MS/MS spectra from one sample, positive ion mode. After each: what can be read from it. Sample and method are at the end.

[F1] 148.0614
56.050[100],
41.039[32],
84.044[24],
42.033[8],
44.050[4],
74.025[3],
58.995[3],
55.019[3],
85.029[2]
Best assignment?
Composition C5H10NO4+; not identified further. tR 0.5 min.
Peaks: 41.039: C3H5+ | 42.033: C2H4N+ | 56.050: C3H6N+ | 84.044: C4H6NO+

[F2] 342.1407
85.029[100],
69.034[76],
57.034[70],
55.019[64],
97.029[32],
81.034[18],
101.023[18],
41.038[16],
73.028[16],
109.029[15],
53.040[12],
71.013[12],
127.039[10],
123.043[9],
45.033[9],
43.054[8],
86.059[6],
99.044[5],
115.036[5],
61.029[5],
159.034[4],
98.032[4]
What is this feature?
Composition C12H24NO10+; not identified further. tR 0.5 min.
Peaks: 41.038: C3H5+ | 43.054: C3H7+ | 45.033: C2H5O+ | 55.019: C3H3O+ | 57.034: C3H5O+ | 61.029: C2H5O2+ | 69.034: C4H5O+ | 71.013: C3H3O2+ | 73.028: C3H5O2+ | 81.034: C5H5O+ | 85.029: C4H5O2+ | 97.029: C5H5O2+ | 99.044: C5H7O2+ | 101.023: C4H5O3+ | 109.029: C6H5O2+ | 127.039: C6H7O3+

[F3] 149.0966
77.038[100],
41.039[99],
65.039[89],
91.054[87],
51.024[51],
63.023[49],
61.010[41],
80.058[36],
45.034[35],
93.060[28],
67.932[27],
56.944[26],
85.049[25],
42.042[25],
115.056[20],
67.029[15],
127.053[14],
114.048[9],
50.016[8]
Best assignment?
Composition C10H13O+; not identified further. tR 2.7 min.
Chance of each structure for C10H12O [M+H]+: Mesitaldehyde, Cc1cc(C)c(C=O)c(C)c1 0.32 | Estragole, C=CCc1ccc(OC)cc1 0.05 | Cuminaldehyde, CC(C)c1ccc(C=O)cc1 0.04 | none of these 0.59
Peaks: 41.039: C3H5+ | 45.034: C2H5O+ | 51.024: C4H3+ | 63.023: C5H3+ | 65.039: C5H5+ | 77.038: C6H5+ | 91.054: C7H7+

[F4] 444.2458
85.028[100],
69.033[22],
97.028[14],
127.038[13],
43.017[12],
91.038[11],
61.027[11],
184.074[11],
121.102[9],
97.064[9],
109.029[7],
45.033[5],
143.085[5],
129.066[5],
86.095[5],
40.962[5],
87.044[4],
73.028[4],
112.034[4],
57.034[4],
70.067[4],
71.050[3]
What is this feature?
Ion C18H38NO11+, likely [M+NH4]+ of C18H34O11; structure open. tR 2.9 min.
Chance of each structure for C18H34O11 [M+NH4]+: CCCCCCOC1OC(CO)C(OC2OC(CO)C(O)C(O)C2O)C(O)C1O 0.29 | CCCCCCOC1OC(COC2OC(CO)C(O)C(O)C2O)C(O)C(O)C1O 0.06 | CCCCCCOC1C(O)OC(CO)C(OC2OC(CO)C(O)C(O)C2O)C1O 0.06 | CC(C)(C)CCOC1OC(COC2OC(CO)C(O)C(O)C2O)C(O)C(O)C1O 0.05 | CC(C)(C)CCOC1OC(CO)C(O)C(O)C1OC1OC(CO)C(O)C(O)C1O 0.05 | none of these 0.49
Peaks: 45.033: C2H5O+ | 69.033: C4H5O+ | 85.028: C4H5O2+ | 87.044: C4H7O2+ | 91.038: C3H7O3+ | 97.028: C5H5O2+ | 97.064: C6H9O+ | 109.029: C6H5O2+ | 121.102: C9H13+ | 143.085: C11H11+ | 184.074: C9H12O4+•

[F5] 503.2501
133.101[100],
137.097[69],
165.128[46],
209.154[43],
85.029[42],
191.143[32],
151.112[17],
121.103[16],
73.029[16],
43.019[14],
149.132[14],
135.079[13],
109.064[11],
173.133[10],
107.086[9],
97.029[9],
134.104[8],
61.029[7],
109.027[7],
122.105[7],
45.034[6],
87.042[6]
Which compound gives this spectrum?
Composition C24H39O11+; not identified further. tR 3.0 min.
Peaks: 45.034: C2H5O+ | 61.029: C2H5O2+ | 73.029: C3H5O2+ | 85.029: C4H5O2+ | 97.029: C5H5O2+ | 107.086: C8H11+ | 133.101: C10H13+ | 137.097: C9H13O+ | 149.132: C11H17+ | 151.112: C10H15O+ | 165.128: C11H17O+ | 173.133: C13H17+ | 191.143: C13H19O+ | 209.154: C13H21O2+

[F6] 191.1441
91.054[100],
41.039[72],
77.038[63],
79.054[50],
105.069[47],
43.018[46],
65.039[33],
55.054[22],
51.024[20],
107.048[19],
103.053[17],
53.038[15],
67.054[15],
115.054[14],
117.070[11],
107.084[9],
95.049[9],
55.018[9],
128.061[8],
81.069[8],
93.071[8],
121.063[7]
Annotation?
Composition C13H19O+; not identified further. Co-elutes with F5, which gives this ion as a fragment: possibly formed in the source. tR 3.1 min.
Peaks: 41.039: C3H5+ | 43.018: C2H3O+ | 51.024: C4H3+ | 53.038: C4H5+ | 55.018: C3H3O+ | 55.054: C4H7+ | 65.039: C5H5+ | 67.054: C5H7+ | 77.038: C6H5+ | 79.054: C6H7+ | 81.069: C6H9+ | 91.054: C7H7+ | 93.071: C7H9+ | 95.049: C6H7O+ | 117.070: C9H9+

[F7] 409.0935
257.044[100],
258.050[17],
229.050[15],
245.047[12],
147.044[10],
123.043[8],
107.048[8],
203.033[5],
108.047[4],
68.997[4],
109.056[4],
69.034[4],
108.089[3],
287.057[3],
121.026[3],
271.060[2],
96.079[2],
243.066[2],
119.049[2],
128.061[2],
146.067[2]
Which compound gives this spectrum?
Ion C22H17O8+, likely [M+H]+ of C22H16O8; structure open. tR 3.1 min.
Chance of each structure for C22H17O8 [M]+: Oc1cc(O)c2cc3c4c(c(O)cc3[o+]c2c1)CC(O)C(c1ccc(O)c(O)c1)O4 0.14 | none of these 0.86
Peaks: 147.044: C9H7O2+ | 203.033: C11H7O4+ | 229.050: C13H9O4+ | 257.044: C14H9O5+

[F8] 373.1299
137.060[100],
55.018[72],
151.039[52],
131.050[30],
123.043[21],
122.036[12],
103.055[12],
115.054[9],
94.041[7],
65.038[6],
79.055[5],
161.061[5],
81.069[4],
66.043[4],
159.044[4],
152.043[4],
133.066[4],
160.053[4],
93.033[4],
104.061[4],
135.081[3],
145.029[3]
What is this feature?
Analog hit: paulownin | OC12COC(c3ccc4c(c3)OCO4)C1COC2c1ccc2c(c1)OCO2 | [M+H]+ | delta +2.0157 | +H2. So [M+H]+ of C20H20O7. Treat the relationship as a lead only. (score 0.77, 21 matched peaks). tR 3.2 min.
Peaks: 55.018: C3H3O+ | 65.038: C5H5+ | 79.055: C6H7+ | 93.033: C6H5O+ | 103.055: C8H7+ | 115.054: C9H7+ | 123.043: C7H7O2+ | 131.050: C9H7O+ | 135.081: C9H11O+ | 137.060: C8H9O2+ | 151.039: C8H7O3+ | 159.044: C10H7O2+ | 161.061: C10H9O2+

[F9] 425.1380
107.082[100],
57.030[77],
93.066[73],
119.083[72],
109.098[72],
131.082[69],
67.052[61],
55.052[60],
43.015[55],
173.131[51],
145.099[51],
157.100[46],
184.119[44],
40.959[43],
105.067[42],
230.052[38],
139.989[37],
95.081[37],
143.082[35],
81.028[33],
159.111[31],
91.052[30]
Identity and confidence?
No confident match or formula. tR 4.9 min.

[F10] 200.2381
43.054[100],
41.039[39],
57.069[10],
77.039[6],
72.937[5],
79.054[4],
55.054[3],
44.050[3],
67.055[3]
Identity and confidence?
Composition C13H30N+; not identified further. Likely class: Organonitrogen compounds. tR 5.0 min.
Peaks: 41.039: C3H5+ | 43.054: C3H7+ | 57.069: C4H9+

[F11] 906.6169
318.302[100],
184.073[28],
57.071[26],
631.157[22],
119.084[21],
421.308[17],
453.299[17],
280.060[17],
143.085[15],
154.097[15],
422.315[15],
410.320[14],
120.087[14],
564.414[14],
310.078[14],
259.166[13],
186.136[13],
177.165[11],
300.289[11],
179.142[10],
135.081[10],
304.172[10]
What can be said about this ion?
Not annotated. tR 5.2 min.

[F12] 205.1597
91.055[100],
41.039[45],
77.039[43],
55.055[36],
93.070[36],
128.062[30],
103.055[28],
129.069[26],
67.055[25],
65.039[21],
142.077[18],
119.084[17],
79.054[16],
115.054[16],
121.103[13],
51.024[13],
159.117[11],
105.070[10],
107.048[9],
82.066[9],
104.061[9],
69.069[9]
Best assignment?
Composition C14H21O+; not identified further. tR 5.4 min.
Peaks: 41.039: C3H5+ | 51.024: C4H3+ | 55.055: C4H7+ | 65.039: C5H5+ | 67.055: C5H7+ | 69.069: C5H9+ | 77.039: C6H5+ | 79.054: C6H7+ | 91.055: C7H7+ | 93.070: C7H9+ | 103.055: C8H7+ | 105.070: C8H9+ | 159.117: C12H15+

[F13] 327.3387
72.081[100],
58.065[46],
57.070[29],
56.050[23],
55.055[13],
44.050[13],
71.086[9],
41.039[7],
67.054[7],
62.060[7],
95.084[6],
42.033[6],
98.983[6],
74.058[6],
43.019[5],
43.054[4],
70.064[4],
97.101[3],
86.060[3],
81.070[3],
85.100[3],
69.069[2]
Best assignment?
Composition C20H43N2O+; not identified further. tR 5.5 min.
Peaks: 41.039: C3H5+ | 43.054: C3H7+ | 44.050: C2H6N+ | 55.055: C4H7+ | 56.050: C3H6N+ | 57.070: C4H9+ | 58.065: C3H8N+ | 62.060: C2H8NO+ | 67.054: C5H7+ | 71.086: C5H11+ | 72.081: C4H10N+

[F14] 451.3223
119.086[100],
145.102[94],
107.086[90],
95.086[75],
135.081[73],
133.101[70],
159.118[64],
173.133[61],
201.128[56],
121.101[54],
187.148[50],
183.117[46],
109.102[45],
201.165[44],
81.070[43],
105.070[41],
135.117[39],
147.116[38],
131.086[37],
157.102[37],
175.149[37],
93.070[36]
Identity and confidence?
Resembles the [M+H-H2O]+ spectrum of enoxolone (CC1(C(=O)O)CCC2(C)CCC3(C)C(=CC(=O)C4C5(C)CCC(O)C(C)(C)C5CCC43C)C2C1, m/z 453.3363); the precursor differs by -H2. That gives C30H43O3+. The link is tentative. tR 5.9 min.
Peaks: 81.070: C6H9+ | 93.070: C7H9+ | 95.086: C7H11+ | 105.070: C8H9+ | 107.086: C8H11+ | 109.102: C8H13+ | 119.086: C9H11+ | 121.101: C9H13+ | 131.086: C10H11+ | 133.101: C10H13+ | 135.081: C9H11O+ | 135.117: C10H15+ | 145.102: C11H13+ | 147.116: C11H15+ | 157.102: C12H13+ | 159.118: C12H15+ | 173.133: C13H17+ | 175.149: C13H19+ | 183.117: C14H15+ | 187.148: C14H19+ | 201.165: C15H21+

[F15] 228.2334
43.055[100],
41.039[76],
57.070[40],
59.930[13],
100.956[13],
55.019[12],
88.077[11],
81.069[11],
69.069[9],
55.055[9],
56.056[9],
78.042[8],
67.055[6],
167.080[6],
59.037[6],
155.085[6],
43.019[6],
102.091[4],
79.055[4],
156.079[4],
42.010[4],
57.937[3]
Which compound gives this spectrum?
Ion C14H30NO+, likely [M+H]+ of C14H29NO; structure open. tR 6.5 min.
Chance of each structure for C14H29NO [M+H]+: Tetradecanamide, CCCCCCCCCCCCCC(N)=O 0.10 | N-hexyloctanamide, CCCCCCCC(=O)NCCCCCC 0.06 | N-ethyldodecanamide, CCCCCCCCCCCC(=O)NCC 0.04 | N-octylhexanamide, CCCCCCCCNC(=O)CCCCC 0.03 | none of these 0.77
Peaks: 41.039: C3H5+ | 43.055: C3H7+ | 55.055: C4H7+ | 57.070: C4H9+ | 67.055: C5H7+ | 69.069: C5H9+ | 81.069: C6H9+ | 88.077: C4H10NO+ | 102.091: C5H12NO+

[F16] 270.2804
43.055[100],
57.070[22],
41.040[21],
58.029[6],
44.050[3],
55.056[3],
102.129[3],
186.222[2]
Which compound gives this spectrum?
Composition C17H36NO+; not identified further. tR 7.5 min.
Peaks: 43.055: C3H7+ | 57.070: C4H9+ | 58.029: C2H4NO+

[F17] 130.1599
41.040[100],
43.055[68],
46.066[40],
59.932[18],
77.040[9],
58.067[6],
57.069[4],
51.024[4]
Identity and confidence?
Composition C8H20N+; not identified further. Likely class: Organonitrogen compounds. tR 7.7 min.
Peaks: 41.040: C3H5+ | 43.055: C3H7+ | 46.066: C2H8N+ | 57.069: C4H9+

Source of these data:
Run type: pooled QC
Method: positive ESI, C18, iterative data-dependent MS/MS, collision energy 40 eV
Dataset: Apple Fruit Methanolic Extraction of Metabolites - Data Dependent LC-MSMS
Tags: apple, methanol, fruit, food, metabolomics
Repository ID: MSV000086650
